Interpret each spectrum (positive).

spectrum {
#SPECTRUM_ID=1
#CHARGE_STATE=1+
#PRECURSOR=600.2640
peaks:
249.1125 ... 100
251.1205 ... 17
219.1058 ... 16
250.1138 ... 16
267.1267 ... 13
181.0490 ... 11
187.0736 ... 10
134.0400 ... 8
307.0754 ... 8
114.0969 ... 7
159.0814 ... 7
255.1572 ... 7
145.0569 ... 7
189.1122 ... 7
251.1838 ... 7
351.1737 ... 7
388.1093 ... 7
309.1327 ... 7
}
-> Likely formula C28H38O13 ([M+NH4]+, ion C28H42NO13+). Likely class: Lignan glycosides. Estimated probability 1.00. Retention time: 155 s.
Structure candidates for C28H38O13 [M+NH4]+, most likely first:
  Lyoniresinol 9'-glucoside, COc1cc(C2c3c(cc(OC)c(O)c3OC)CC(CO)C2COC2OC(CO)C(O)C(O)C2O)cc(OC)c1O, p=0.27
  COc1cc(C2c3cc(OC)c(OC4OC(CO)C(O)C(O)C4O)c(OC)c3CC(CO)C2CO)cc(OC)c1O, p=0.09
  COc1cc(C2c3c(cc(OC)c(OC)c3O)CC(CO)C2COC2OC(CO)C(O)C(O)C2O)cc(OC)c1O, p=0.09
  Lyoniresinol 9-glucoside, COc1cc(C2c3c(cc(OC)c(O)c3OC)CC(COC3OC(CO)C(O)C(O)C3O)C2CO)cc(OC)c1O, p=0.09
  COc1cc(C2c3c(cc(OC)c(OC)c3O)CC(COC3OC(CO)C(O)C(O)C3O)C2CO)cc(O)c1OC, p=0.08
  none of these, p=0.38

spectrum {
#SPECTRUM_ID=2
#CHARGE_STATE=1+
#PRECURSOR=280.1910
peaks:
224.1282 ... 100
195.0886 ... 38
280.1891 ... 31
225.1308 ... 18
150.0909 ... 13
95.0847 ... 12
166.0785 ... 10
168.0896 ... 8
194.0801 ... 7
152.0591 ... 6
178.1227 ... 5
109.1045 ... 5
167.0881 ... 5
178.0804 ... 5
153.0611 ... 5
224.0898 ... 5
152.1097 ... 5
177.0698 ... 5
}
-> Likely formula C16H25NO3 ([M+H]+, ion C16H26NO3+). Estimated probability 0.91. Retention time: 347 s.

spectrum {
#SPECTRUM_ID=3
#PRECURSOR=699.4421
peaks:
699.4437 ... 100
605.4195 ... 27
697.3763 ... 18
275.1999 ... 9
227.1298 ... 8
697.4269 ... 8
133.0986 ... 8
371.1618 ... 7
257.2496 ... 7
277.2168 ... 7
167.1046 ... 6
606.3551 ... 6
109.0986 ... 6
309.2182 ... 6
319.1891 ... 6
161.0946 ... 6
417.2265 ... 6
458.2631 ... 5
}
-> Not annotated. Retention time: 359 s.

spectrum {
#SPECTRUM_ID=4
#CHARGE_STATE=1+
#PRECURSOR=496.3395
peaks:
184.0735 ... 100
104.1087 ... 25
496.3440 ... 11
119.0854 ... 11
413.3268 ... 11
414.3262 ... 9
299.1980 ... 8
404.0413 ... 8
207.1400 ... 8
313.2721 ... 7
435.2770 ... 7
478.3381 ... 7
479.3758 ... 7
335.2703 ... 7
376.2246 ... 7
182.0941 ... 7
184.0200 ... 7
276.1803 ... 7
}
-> Composition C24H51NO7P+; not identified further. Likely class: Glycerophospholipids. Estimated probability 0.99. Retention time: 382 s.

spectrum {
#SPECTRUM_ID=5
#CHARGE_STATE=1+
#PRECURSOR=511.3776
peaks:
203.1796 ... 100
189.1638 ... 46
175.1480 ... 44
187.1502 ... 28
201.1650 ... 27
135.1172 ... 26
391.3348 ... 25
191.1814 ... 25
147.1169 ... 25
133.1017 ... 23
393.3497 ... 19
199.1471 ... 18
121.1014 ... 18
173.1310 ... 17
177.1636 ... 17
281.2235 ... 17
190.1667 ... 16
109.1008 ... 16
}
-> Composition C33H51O4+; not identified further. Likely class: Prenol lipids. Estimated probability 1.00. Retention time: 476 s.

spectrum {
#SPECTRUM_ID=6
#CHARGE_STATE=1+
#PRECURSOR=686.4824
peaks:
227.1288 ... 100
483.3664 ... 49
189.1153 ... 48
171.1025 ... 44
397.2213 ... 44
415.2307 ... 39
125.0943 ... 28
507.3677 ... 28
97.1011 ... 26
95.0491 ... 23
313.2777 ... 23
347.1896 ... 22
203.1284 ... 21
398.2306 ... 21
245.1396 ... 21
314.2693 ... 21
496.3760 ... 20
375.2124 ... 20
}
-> Composition C37H68NO10+; not identified further. Likely class: Glycerolipids. Another ion of the same compound would help confirm this. Estimated probability 0.93. Retention time: 487 s.

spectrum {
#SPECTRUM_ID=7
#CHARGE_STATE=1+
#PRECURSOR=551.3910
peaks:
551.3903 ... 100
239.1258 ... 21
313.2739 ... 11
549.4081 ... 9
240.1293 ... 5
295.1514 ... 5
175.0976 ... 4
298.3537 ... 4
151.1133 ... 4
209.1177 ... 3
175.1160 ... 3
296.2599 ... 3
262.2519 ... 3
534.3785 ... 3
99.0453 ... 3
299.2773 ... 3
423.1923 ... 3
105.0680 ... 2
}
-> Ion formula probably C30H56NaO7+. Retention time: 509 s.

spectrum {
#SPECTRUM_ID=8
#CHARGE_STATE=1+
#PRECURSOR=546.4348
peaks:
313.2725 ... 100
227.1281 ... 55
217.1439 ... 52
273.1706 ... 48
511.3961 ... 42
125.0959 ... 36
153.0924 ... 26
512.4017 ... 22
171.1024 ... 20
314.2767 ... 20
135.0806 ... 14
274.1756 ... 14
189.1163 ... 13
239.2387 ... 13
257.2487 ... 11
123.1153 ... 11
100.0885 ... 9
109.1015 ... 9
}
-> Likely formula C30H56O7 ([M+NH4]+, ion C30H60NO7+). Likely class: Glycerolipids. Estimated probability 0.93. Retention time: 510 s.
Structure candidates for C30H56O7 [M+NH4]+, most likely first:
  CCCCCCCCCCCCCCCC(=O)OCC(CO)OC(=O)CCCCCCCC(=O)OCC (in silico), p=0.06
  CCCCCCCCCCCCCCCC(=O)OC(CO)COC(=O)CCCCCCCC(=O)OCC (in silico), p=0.06
  CCCCCCCCCCCCCCCC(=O)OCC(O)COC(=O)CCCCCCCC(=O)OCC (in silico), p=0.04
  none of these, p=0.84

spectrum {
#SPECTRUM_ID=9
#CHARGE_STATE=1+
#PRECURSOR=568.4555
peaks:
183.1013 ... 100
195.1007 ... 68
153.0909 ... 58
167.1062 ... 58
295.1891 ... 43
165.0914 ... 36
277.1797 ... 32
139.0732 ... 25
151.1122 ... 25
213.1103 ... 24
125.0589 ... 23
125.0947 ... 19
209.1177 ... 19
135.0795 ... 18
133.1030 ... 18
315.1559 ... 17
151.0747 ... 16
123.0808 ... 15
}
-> Likely formula C33H58O6 ([M+NH4]+, ion C33H62NO6+). Estimated probability 0.92. Retention time: 520 s.

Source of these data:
Organism: Homo sapiens
Acquired on: maXis
Preparation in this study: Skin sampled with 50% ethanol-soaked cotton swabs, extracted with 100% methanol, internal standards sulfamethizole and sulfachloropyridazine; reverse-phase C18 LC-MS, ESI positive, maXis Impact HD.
Time: clinic visit
Material: face skin swab
Extract: methanol 100%
Clinical group: transplant recipients, chronic illness
Treatment: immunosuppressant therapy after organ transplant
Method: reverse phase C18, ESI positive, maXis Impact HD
Side: Right
Title: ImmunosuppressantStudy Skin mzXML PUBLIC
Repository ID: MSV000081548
